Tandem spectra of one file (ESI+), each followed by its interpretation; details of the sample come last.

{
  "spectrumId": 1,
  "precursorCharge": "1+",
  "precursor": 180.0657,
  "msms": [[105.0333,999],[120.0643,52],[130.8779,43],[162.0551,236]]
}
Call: Ion formula probably C9H10NO3+. Confidence 0.80. Eluted at 2 s.
Peaks:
105.0333 = C7H5O+ (loss of C2H5NO2)
162.0551 = C9H8NO2+ (loss of H2O)

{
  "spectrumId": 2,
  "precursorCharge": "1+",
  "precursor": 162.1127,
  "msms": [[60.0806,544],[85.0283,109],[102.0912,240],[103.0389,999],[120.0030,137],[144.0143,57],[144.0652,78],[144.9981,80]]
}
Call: Composition C7H16NO3+; not identified further. Confidence 1.00. Eluted at 58 s.
Peaks:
60.0806 = C3H10N+
85.0283 = C4H5O2+ (loss of C3H11NO)
102.0912 = C5H12NO+ (loss of C2H4O2)
103.0389 = C4H7O3+ (loss of C3H9N)

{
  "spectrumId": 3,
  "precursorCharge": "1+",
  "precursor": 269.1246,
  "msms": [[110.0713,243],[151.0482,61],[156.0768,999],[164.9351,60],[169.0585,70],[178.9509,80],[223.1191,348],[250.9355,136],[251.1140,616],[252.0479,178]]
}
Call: C11H17N4O4+; most likely C11H16N4O4 as [M+H]+. No structure assigned. Class: Carboxylic acids and derivatives. Confidence 0.98. Eluted at 62 s.
Ranked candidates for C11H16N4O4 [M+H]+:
Hydroxyprolyl-Histidine, O=C(O)C(Cc1cnc[nH]1)NC(=O)C1CC(O)CN1: 6%
N-Acetyl-L-carnosine, CC(=O)NCCC(=O)NC(Cc1cnc[nH]1)C(=O)O: 4%
other: 90%
Peaks:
110.0713 = C5H8N3+
156.0768 = C6H10N3O2+
223.1191 = C10H15N4O2+ (loss of CH2O2)
251.1140 = C11H15N4O3+ (loss of H2O)

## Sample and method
Sample origin: Homo sapiens
MS platform: LTQ Orbitrap
Sample: treatment: bilberry (Vaccinium myrtillus) supplement; material: urine; time: 360 min; method: positive ionization, DDA, LTQ Orbitrap
Project: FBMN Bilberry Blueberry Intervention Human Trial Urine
